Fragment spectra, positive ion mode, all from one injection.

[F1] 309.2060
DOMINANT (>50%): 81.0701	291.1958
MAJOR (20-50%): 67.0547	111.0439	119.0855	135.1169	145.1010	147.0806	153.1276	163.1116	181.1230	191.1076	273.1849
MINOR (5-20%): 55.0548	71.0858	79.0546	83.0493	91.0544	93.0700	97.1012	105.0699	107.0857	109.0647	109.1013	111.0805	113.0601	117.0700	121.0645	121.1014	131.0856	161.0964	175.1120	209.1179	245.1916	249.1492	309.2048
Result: Composition C18H29O4+; not identified further. Estimated probability 1.00. Eluted at 578 s.
Fragment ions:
- 309.2048 = C18H29O4+ (precursor)
- 291.1958 = C18H27O3+
- 273.1849 = C18H25O2+
- 249.1492 = C15H21O3+
- 209.1179 = C12H17O3+
- 191.1076 = C12H15O2+
- 181.1230 = C11H17O2+
- 175.1120 = C12H15O+
- 163.1116 = C11H15O+
- 161.0964 = C11H13O+
- 153.1276 = C10H17O+
- 147.0806 = C10H11O+
- 145.1010 = C11H13+
- 135.1169 = C10H15+
- 131.0856 = C10H11+
- 121.1014 = C9H13+
- 121.0645 = C8H9O+
- 119.0855 = C9H11+
- 117.0700 = C9H9+
- 113.0601 = C6H9O2+
- 111.0805 = C7H11O+
- 111.0439 = C6H7O2+
- 109.1013 = C8H13+
- 109.0647 = C7H9O+
- 107.0857 = C8H11+
- 105.0699 = C8H9+
- 97.1012 = C7H13+
- 93.0700 = C7H9+
- 91.0544 = C7H7+
- 83.0493 = C5H7O+
- 81.0701 = C6H9+
- 79.0546 = C6H7+
- 71.0858 = C5H11+
- 67.0547 = C5H7+
- 55.0548 = C4H7+

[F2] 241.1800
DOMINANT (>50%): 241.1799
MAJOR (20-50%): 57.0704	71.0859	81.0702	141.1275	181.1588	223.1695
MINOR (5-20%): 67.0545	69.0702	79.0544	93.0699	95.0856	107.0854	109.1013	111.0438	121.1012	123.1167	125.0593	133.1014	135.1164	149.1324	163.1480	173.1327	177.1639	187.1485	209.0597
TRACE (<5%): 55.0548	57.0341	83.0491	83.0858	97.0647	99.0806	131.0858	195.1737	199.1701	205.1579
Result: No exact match. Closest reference: 8-hydroxy-8-(3-octyloxiran-2-yl)octanoic acid, CCCCCCCCC1OC1C(O)CCCCCCC(=O)O ([M+H-H2O]+ 297.2424), shifted by -56.0626 (-C4H8). 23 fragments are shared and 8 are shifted. That gives C14H25O3+. Treat the relationship as a lead only. Eluted at 578 s.
Fragment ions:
- 241.1799 = C14H25O3+ (precursor)
- 223.1695 = C14H23O2+
- 195.1737 = C13H23O+
- 187.1485 = C14H19+
- 177.1639 = C13H21+
- 173.1327 = C13H17+
- 149.1324 = C11H17+
- 141.1275 = C9H17O+
- 135.1164 = C10H15+
- 131.0858 = C10H11+
- 123.1167 = C9H15+
- 121.1012 = C9H13+
- 109.1013 = C8H13+
- 107.0854 = C8H11+
- 99.0806 = C6H11O+
- 97.0647 = C6H9O+
- 95.0856 = C7H11+
- 93.0699 = C7H9+
- 83.0858 = C6H11+
- 81.0702 = C6H9+
- 79.0544 = C6H7+
- 71.0859 = C5H11+
- 69.0702 = C5H9+
- 67.0545 = C5H7+
- 57.0704 = C4H9+
- 55.0548 = C4H7+

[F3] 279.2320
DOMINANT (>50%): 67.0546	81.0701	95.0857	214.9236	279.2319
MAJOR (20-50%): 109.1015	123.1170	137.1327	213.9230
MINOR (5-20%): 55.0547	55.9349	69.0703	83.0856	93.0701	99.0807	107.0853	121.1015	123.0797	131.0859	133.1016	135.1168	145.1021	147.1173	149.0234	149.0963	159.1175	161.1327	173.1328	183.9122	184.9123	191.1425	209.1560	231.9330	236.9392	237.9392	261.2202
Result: Composition C18H31O2+; not identified further. Estimated probability 1.00. Eluted at 579 s.
Fragment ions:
- 279.2319 = C18H31O2+ (precursor)
- 191.1425 = C13H19O+
- 161.1327 = C12H17+
- 149.0963 = C10H13O+
- 147.1173 = C11H15+
- 145.1021 = C11H13+
- 137.1327 = C10H17+
- 135.1168 = C10H15+
- 133.1016 = C10H13+
- 131.0859 = C10H11+
- 123.1170 = C9H15+
- 123.0797 = C8H11O+
- 121.1015 = C9H13+
- 109.1015 = C8H13+
- 107.0853 = C8H11+
- 99.0807 = C6H11O+
- 95.0857 = C7H11+
- 93.0701 = C7H9+
- 83.0856 = C6H11+
- 81.0701 = C6H9+
- 69.0703 = C5H9+
- 67.0546 = C5H7+
- 55.0547 = C4H7+

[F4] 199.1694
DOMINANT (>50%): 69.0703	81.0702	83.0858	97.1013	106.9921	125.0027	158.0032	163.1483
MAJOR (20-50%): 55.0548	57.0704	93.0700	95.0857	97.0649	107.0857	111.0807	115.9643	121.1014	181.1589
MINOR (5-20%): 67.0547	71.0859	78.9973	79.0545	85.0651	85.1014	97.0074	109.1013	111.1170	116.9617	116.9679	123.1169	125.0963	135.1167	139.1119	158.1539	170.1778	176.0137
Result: Composition C12H23O2+; not identified further. Estimated probability 1.00. Eluted at 581 s.
Fragment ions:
- 181.1589 = C12H21O+
- 163.1483 = C12H19+
- 139.1119 = C9H15O+
- 135.1167 = C10H15+
- 125.0963 = C8H13O+
- 123.1169 = C9H15+
- 121.1014 = C9H13+
- 111.1170 = C8H15+
- 111.0807 = C7H11O+
- 109.1013 = C8H13+
- 107.0857 = C8H11+
- 97.1013 = C7H13+
- 97.0649 = C6H9O+
- 95.0857 = C7H11+
- 93.0700 = C7H9+
- 85.1014 = C6H13+
- 85.0651 = C5H9O+
- 83.0858 = C6H11+
- 81.0702 = C6H9+
- 79.0545 = C6H7+
- 71.0859 = C5H11+
- 69.0703 = C5H9+
- 67.0547 = C5H7+
- 57.0704 = C4H9+
- 55.0548 = C4H7+

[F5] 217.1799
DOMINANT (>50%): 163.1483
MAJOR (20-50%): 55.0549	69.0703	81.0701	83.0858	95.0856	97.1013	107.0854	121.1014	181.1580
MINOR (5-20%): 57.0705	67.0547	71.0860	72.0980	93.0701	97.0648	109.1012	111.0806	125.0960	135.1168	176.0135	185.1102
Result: C12H25O3+; most likely C12H24O3 as [M+H]+. No structure assigned. Estimated probability 0.99. Eluted at 582 s.
Fragment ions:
- 181.1580 = C12H21O+
- 163.1483 = C12H19+
- 135.1168 = C10H15+
- 121.1014 = C9H13+
- 111.0806 = C7H11O+
- 109.1012 = C8H13+
- 107.0854 = C8H11+
- 97.1013 = C7H13+
- 97.0648 = C6H9O+
- 95.0856 = C7H11+
- 93.0701 = C7H9+
- 83.0858 = C6H11+
- 81.0701 = C6H9+
- 71.0860 = C5H11+
- 69.0703 = C5H9+
- 67.0547 = C5H7+
- 57.0705 = C4H9+
- 55.0549 = C4H7+

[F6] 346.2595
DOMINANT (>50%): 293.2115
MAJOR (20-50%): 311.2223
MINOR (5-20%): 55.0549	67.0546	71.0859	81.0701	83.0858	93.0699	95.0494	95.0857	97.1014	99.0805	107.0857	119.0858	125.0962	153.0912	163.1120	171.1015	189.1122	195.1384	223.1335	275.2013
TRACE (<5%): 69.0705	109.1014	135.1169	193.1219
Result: C18H36NO5+; most likely C18H32O5 as [M+NH4]+. No structure assigned. Estimated probability 0.96. Eluted at 583 s.
Fragment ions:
- 311.2223 = C18H31O4+
- 293.2115 = C18H29O3+
- 275.2013 = C18H27O2+
- 189.1122 = C9H17O4+
- 171.1015 = C9H15O3+
- 163.1120 = C11H15O+
- 153.0912 = C9H13O2+
- 135.1169 = C10H15+
- 125.0962 = C8H13O+
- 119.0858 = C9H11+
- 109.1014 = C8H13+
- 107.0857 = C8H11+
- 99.0805 = C6H11O+
- 97.1014 = C7H13+
- 95.0857 = C7H11+
- 95.0494 = C6H7O+
- 93.0699 = C7H9+
- 83.0858 = C6H11+
- 81.0701 = C6H9+
- 71.0859 = C5H11+
- 69.0705 = C5H9+
- 67.0546 = C5H7+
- 55.0549 = C4H7+

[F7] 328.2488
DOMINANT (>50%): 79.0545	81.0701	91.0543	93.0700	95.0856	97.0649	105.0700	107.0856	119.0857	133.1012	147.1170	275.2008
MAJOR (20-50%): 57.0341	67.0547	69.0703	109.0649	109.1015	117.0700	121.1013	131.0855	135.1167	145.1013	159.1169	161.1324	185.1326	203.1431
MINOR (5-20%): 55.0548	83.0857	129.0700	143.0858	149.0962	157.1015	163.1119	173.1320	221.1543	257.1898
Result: C18H34NO4+; most likely C18H30O4 as [M+NH4]+. No structure assigned. Estimated probability 0.94. Eluted at 604 s.
Fragment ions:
- 275.2008 = C18H27O2+
- 257.1898 = C18H25O+
- 173.1320 = C13H17+
- 163.1119 = C11H15O+
- 161.1324 = C12H17+
- 159.1169 = C12H15+
- 157.1015 = C12H13+
- 149.0962 = C10H13O+
- 147.1170 = C11H15+
- 145.1013 = C11H13+
- 143.0858 = C11H11+
- 135.1167 = C10H15+
- 133.1012 = C10H13+
- 131.0855 = C10H11+
- 129.0700 = C10H9+
- 121.1013 = C9H13+
- 119.0857 = C9H11+
- 117.0700 = C9H9+
- 109.1015 = C8H13+
- 109.0649 = C7H9O+
- 107.0856 = C8H11+
- 105.0700 = C8H9+
- 97.0649 = C6H9O+
- 95.0856 = C7H11+
- 93.0700 = C7H9+
- 91.0543 = C7H7+
- 83.0857 = C6H11+
- 81.0701 = C6H9+
- 79.0545 = C6H7+
- 69.0703 = C5H9+
- 67.0547 = C5H7+
- 57.0341 = C3H5O+
- 55.0548 = C4H7+

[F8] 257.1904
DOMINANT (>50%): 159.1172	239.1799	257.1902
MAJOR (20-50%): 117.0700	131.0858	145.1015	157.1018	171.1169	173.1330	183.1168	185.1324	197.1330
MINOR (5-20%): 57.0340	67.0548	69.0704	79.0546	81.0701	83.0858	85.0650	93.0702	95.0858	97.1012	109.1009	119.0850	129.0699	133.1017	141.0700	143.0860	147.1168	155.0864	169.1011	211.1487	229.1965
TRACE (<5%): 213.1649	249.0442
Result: Composition C18H25O+; not identified further. Estimated probability 1.00. Eluted at 605 s.
Fragment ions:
- 257.1902 = C18H25O+ (precursor)
- 239.1799 = C18H23+
- 213.1649 = C16H21+
- 211.1487 = C16H19+
- 197.1330 = C15H17+
- 185.1324 = C14H17+
- 183.1168 = C14H15+
- 173.1330 = C13H17+
- 171.1169 = C13H15+
- 169.1011 = C13H13+
- 159.1172 = C12H15+
- 157.1018 = C12H13+
- 155.0864 = C12H11+
- 147.1168 = C11H15+
- 145.1015 = C11H13+
- 143.0860 = C11H11+
- 141.0700 = C11H9+
- 133.1017 = C10H13+
- 131.0858 = C10H11+
- 129.0699 = C10H9+
- 119.0850 = C9H11+
- 117.0700 = C9H9+
- 109.1009 = C8H13+
- 97.1012 = C7H13+
- 95.0858 = C7H11+
- 93.0702 = C7H9+
- 85.0650 = C5H9O+
- 83.0858 = C6H11+
- 81.0701 = C6H9+
- 79.0546 = C6H7+
- 69.0704 = C5H9+
- 67.0548 = C5H7+
- 57.0340 = C3H5O+

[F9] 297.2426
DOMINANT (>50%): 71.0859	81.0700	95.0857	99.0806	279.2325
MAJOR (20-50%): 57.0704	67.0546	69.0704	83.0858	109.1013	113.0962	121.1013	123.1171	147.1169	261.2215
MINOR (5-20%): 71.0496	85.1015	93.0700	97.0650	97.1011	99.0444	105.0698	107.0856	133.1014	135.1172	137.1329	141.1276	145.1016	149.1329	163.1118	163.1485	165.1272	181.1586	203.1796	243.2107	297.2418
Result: Composition C18H33O3+; not identified further. Estimated probability 1.00. Eluted at 609 s.
Fragment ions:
- 297.2418 = C18H33O3+ (precursor)
- 279.2325 = C18H31O2+
- 261.2215 = C18H29O+
- 243.2107 = C18H27+
- 203.1796 = C15H23+
- 181.1586 = C12H21O+
- 165.1272 = C11H17O+
- 163.1485 = C12H19+
- 163.1118 = C11H15O+
- 149.1329 = C11H17+
- 147.1169 = C11H15+
- 145.1016 = C11H13+
- 141.1276 = C9H17O+
- 137.1329 = C10H17+
- 135.1172 = C10H15+
- 133.1014 = C10H13+
- 123.1171 = C9H15+
- 121.1013 = C9H13+
- 113.0962 = C7H13O+
- 109.1013 = C8H13+
- 107.0856 = C8H11+
- 105.0698 = C8H9+
- 99.0806 = C6H11O+
- 99.0444 = C5H7O2+
- 97.1011 = C7H13+
- 97.0650 = C6H9O+
- 95.0857 = C7H11+
- 93.0700 = C7H9+
- 85.1015 = C6H13+
- 83.0858 = C6H11+
- 81.0700 = C6H9+
- 71.0859 = C5H11+
- 71.0496 = C4H7O+
- 69.0704 = C5H9+
- 67.0546 = C5H7+
- 57.0704 = C4H9+

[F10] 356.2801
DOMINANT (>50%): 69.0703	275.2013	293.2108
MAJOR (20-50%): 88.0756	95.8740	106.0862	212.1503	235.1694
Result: Best ion formula, uncertain: C20H38NO4+. Estimated probability 0.89. Eluted at 616 s.
Fragment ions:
- 293.2108 = C18H29O3+
- 275.2013 = C18H27O2+
- 106.0862 = C4H12NO2+
- 88.0756 = C4H10NO+
- 69.0703 = C5H9+

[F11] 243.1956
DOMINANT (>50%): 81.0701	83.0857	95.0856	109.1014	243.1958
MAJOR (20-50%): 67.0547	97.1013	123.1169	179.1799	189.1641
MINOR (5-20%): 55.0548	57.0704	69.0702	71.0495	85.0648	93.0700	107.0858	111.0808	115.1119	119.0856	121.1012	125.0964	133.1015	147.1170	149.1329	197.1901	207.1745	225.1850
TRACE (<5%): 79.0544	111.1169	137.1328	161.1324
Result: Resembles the [M+H]+ spectrum of FA 18:2;O (m/z 297.2424); the precursor differs by -C4H6. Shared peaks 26, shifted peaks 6. Ion C14H27O3+, neutral C14H26O3. The formula is firmer than the structure. Eluted at 617 s.
Fragment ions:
- 243.1958 = C14H27O3+ (precursor)
- 225.1850 = C14H25O2+
- 207.1745 = C14H23O+
- 189.1641 = C14H21+
- 161.1324 = C12H17+
- 149.1329 = C11H17+
- 147.1170 = C11H15+
- 137.1328 = C10H17+
- 133.1015 = C10H13+
- 125.0964 = C8H13O+
- 123.1169 = C9H15+
- 121.1012 = C9H13+
- 119.0856 = C9H11+
- 111.1169 = C8H15+
- 111.0808 = C7H11O+
- 109.1014 = C8H13+
- 107.0858 = C8H11+
- 97.1013 = C7H13+
- 95.0856 = C7H11+
- 93.0700 = C7H9+
- 85.0648 = C5H9O+
- 83.0857 = C6H11+
- 81.0701 = C6H9+
- 79.0544 = C6H7+
- 71.0495 = C4H7O+
- 69.0702 = C5H9+
- 67.0547 = C5H7+
- 57.0704 = C4H9+
- 55.0548 = C4H7+

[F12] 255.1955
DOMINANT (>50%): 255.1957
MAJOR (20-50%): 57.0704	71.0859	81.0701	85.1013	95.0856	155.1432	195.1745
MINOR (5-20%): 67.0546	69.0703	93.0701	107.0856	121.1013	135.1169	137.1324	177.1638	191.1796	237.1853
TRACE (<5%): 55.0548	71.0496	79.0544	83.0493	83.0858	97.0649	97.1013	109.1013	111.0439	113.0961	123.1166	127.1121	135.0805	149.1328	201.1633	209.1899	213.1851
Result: Level 3: related to the [M+H-H2O]+ ion of 8-hydroxy-8-(3-octyloxiran-2-yl)octanoic acid, CCCCCCCCC1OC1C(O)CCCCCCC(=O)O, with -C3H6 (-42.0470 Da). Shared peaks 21, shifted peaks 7. That gives C15H27O3+. The formula is firmer than the structure. Eluted at 622 s.
Fragment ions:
- 255.1957 = C15H27O3+ (precursor)
- 237.1853 = C15H25O2+
- 209.1899 = C14H25O+
- 201.1633 = C15H21+
- 191.1796 = C14H23+
- 155.1432 = C10H19O+
- 149.1328 = C11H17+
- 137.1324 = C10H17+
- 135.1169 = C10H15+
- 123.1166 = C9H15+
- 121.1013 = C9H13+
- 113.0961 = C7H13O+
- 109.1013 = C8H13+
- 107.0856 = C8H11+
- 97.1013 = C7H13+
- 97.0649 = C6H9O+
- 95.0856 = C7H11+
- 93.0701 = C7H9+
- 85.1013 = C6H13+
- 83.0858 = C6H11+
- 83.0493 = C5H7O+
- 81.0701 = C6H9+
- 79.0544 = C6H7+
- 71.0859 = C5H11+
- 69.0703 = C5H9+
- 67.0546 = C5H7+
- 57.0704 = C4H9+
- 55.0548 = C4H7+

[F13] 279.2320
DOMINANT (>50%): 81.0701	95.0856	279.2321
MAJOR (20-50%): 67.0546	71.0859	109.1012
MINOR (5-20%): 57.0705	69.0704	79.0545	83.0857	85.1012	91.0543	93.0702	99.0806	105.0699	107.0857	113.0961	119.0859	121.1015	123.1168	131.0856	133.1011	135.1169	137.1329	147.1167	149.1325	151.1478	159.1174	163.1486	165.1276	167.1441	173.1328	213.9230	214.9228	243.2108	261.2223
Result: Composition C18H31O2+; not identified further. Estimated probability 1.00. Eluted at 622 s.
Fragment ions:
- 279.2321 = C18H31O2+ (precursor)
- 261.2223 = C18H29O+
- 243.2108 = C18H27+
- 167.1441 = C11H19O+
- 165.1276 = C11H17O+
- 163.1486 = C12H19+
- 151.1478 = C11H19+
- 149.1325 = C11H17+
- 147.1167 = C11H15+
- 137.1329 = C10H17+
- 135.1169 = C10H15+
- 133.1011 = C10H13+
- 131.0856 = C10H11+
- 123.1168 = C9H15+
- 121.1015 = C9H13+
- 119.0859 = C9H11+
- 113.0961 = C7H13O+
- 109.1012 = C8H13+
- 107.0857 = C8H11+
- 105.0699 = C8H9+
- 99.0806 = C6H11O+
- 95.0856 = C7H11+
- 93.0702 = C7H9+
- 91.0543 = C7H7+
- 85.1012 = C6H13+
- 83.0857 = C6H11+
- 81.0701 = C6H9+
- 79.0545 = C6H7+
- 71.0859 = C5H11+
- 69.0704 = C5H9+
- 67.0546 = C5H7+
- 57.0705 = C4H9+

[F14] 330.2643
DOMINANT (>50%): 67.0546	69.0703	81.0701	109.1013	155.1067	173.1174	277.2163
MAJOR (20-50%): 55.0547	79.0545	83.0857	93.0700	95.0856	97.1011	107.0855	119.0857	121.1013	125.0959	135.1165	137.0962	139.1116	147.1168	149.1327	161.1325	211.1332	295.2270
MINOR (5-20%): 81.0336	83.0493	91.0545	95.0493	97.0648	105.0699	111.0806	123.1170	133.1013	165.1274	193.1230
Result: Composition C18H36NO4+; not identified further. Estimated probability 1.00. Eluted at 624 s.
Fragment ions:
- 295.2270 = C18H31O3+
- 277.2163 = C18H29O2+
- 173.1174 = C9H17O3+
- 165.1274 = C11H17O+
- 161.1325 = C12H17+
- 155.1067 = C9H15O2+
- 149.1327 = C11H17+
- 147.1168 = C11H15+
- 139.1116 = C9H15O+
- 137.0962 = C9H13O+
- 135.1165 = C10H15+
- 133.1013 = C10H13+
- 125.0959 = C8H13O+
- 123.1170 = C9H15+
- 121.1013 = C9H13+
- 119.0857 = C9H11+
- 111.0806 = C7H11O+
- 109.1013 = C8H13+
- 107.0855 = C8H11+
- 105.0699 = C8H9+
- 97.1011 = C7H13+
- 97.0648 = C6H9O+
- 95.0856 = C7H11+
- 95.0493 = C6H7O+
- 93.0700 = C7H9+
- 91.0545 = C7H7+
- 83.0857 = C6H11+
- 83.0493 = C5H7O+
- 81.0701 = C6H9+
- 81.0336 = C5H5O+
- 79.0545 = C6H7+
- 69.0703 = C5H9+
- 67.0546 = C5H7+
- 55.0547 = C4H7+

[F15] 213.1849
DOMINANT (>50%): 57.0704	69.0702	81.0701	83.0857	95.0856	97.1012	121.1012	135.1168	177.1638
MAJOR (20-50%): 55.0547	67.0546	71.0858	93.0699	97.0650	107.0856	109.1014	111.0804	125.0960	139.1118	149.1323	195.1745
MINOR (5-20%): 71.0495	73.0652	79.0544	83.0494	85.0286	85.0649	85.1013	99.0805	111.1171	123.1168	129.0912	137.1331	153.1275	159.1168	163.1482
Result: Composition C13H25O2+; not identified further. Estimated probability 1.00. Eluted at 624 s.
Fragment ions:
- 195.1745 = C13H23O+
- 177.1638 = C13H21+
- 163.1482 = C12H19+
- 153.1275 = C10H17O+
- 149.1323 = C11H17+
- 139.1118 = C9H15O+
- 137.1331 = C10H17+
- 135.1168 = C10H15+
- 129.0912 = C7H13O2+
- 125.0960 = C8H13O+
- 123.1168 = C9H15+
- 111.1171 = C8H15+
- 111.0804 = C7H11O+
- 109.1014 = C8H13+
- 107.0856 = C8H11+
- 99.0805 = C6H11O+
- 97.1012 = C7H13+
- 97.0650 = C6H9O+
- 95.0856 = C7H11+
- 93.0699 = C7H9+
- 85.1013 = C6H13+
- 85.0649 = C5H9O+
- 85.0286 = C4H5O2+
- 83.0857 = C6H11+
- 83.0494 = C5H7O+
- 81.0701 = C6H9+
- 79.0544 = C6H7+
- 73.0652 = C4H9O+
- 71.0858 = C5H11+
- 71.0495 = C4H7O+
- 69.0702 = C5H9+
- 67.0546 = C5H7+
- 57.0704 = C4H9+
- 55.0547 = C4H7+
Possible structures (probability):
- 13-Hydroxytridecanoic acid, O=C(O)CCCCCCCCCCCCO as [M+H-H2O]+: 4%
- delta-Tridecalactone, CCCCCCCCC1CCCC(=O)O1 as [M+H]+: 4%
- 8-hydroxytridecanoic acid, CCCCCC(O)CCCCCCC(=O)O as [M+H-H2O]+: 3%
- something else: 89%

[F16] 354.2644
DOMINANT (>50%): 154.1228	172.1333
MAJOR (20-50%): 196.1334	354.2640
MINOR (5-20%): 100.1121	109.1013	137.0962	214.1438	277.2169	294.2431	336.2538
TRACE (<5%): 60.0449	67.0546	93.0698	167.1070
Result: Composition C20H36NO4+; not identified further. Estimated probability 0.98. Eluted at 625 s.
Fragment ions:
- 354.2640 = C20H36NO4+ (precursor)
- 336.2538 = C20H34NO3+
- 294.2431 = C18H32NO2+
- 277.2169 = C18H29O2+
- 214.1438 = C11H20NO3+
- 196.1334 = C11H18NO2+
- 172.1333 = C9H18NO2+
- 167.1070 = C10H15O2+
- 154.1228 = C9H16NO+
- 137.0962 = C9H13O+
- 109.1013 = C8H13+
- 100.1121 = C6H14N+
- 93.0698 = C7H9+
- 67.0546 = C5H7+
- 60.0449 = C2H6NO+

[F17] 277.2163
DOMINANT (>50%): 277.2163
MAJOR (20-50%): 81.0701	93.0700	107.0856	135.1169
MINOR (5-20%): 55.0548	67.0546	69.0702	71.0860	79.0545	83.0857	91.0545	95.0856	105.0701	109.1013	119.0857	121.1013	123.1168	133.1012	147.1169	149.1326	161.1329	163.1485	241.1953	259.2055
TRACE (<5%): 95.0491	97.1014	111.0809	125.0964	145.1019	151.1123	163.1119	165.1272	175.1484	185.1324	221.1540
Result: Composition C18H29O2+; not identified further. Estimated probability 1.00. Eluted at 633 s.
Fragment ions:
- 277.2163 = C18H29O2+ (precursor)
- 259.2055 = C18H27O+
- 241.1953 = C18H25+
- 221.1540 = C14H21O2+
- 175.1484 = C13H19+
- 165.1272 = C11H17O+
- 163.1485 = C12H19+
- 163.1119 = C11H15O+
- 161.1329 = C12H17+
- 151.1123 = C10H15O+
- 149.1326 = C11H17+
- 147.1169 = C11H15+
- 145.1019 = C11H13+
- 135.1169 = C10H15+
- 133.1012 = C10H13+
- 125.0964 = C8H13O+
- 123.1168 = C9H15+
- 121.1013 = C9H13+
- 119.0857 = C9H11+
- 111.0809 = C7H11O+
- 109.1013 = C8H13+
- 107.0856 = C8H11+
- 105.0701 = C8H9+
- 97.1014 = C7H13+
- 95.0856 = C7H11+
- 95.0491 = C6H7O+
- 93.0700 = C7H9+
- 91.0545 = C7H7+
- 83.0857 = C6H11+
- 81.0701 = C6H9+
- 79.0545 = C6H7+
- 71.0860 = C5H11+
- 69.0702 = C5H9+
- 67.0546 = C5H7+
- 55.0548 = C4H7+

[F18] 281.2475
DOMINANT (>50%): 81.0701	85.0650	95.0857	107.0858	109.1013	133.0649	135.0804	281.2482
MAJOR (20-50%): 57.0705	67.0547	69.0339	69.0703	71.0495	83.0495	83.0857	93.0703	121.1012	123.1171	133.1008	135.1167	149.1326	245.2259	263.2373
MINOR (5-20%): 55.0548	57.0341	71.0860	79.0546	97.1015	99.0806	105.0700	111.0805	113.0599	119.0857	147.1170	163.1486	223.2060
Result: Composition C18H33O2+; not identified further. Estimated probability 1.00. Eluted at 636 s.
Fragment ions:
- 281.2482 = C18H33O2+ (precursor)
- 263.2373 = C18H31O+
- 245.2259 = C18H29+
- 223.2060 = C15H27O+
- 163.1486 = C12H19+
- 149.1326 = C11H17+
- 147.1170 = C11H15+
- 135.1167 = C10H15+
- 135.0804 = C9H11O+
- 133.1008 = C10H13+
- 123.1171 = C9H15+
- 121.1012 = C9H13+
- 119.0857 = C9H11+
- 113.0599 = C6H9O2+
- 111.0805 = C7H11O+
- 109.1013 = C8H13+
- 107.0858 = C8H11+
- 105.0700 = C8H9+
- 99.0806 = C6H11O+
- 97.1015 = C7H13+
- 95.0857 = C7H11+
- 93.0703 = C7H9+
- 85.0650 = C5H9O+
- 83.0857 = C6H11+
- 83.0495 = C5H7O+
- 81.0701 = C6H9+
- 79.0546 = C6H7+
- 71.0860 = C5H11+
- 71.0495 = C4H7O+
- 69.0703 = C5H9+
- 69.0339 = C4H5O+
- 67.0547 = C5H7+
- 57.0705 = C4H9+
- 57.0341 = C3H5O+
- 55.0548 = C4H7+

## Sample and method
MS platform: Q Exactive
Study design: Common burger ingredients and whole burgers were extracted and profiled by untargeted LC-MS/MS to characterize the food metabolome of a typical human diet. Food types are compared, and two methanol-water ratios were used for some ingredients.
Sample: extract: methanol-water 4:1; material: Onions; method: reverse phase C18, positive ESI, Q Exactive
Dataset: Burger ingredients common human diet
MassIVE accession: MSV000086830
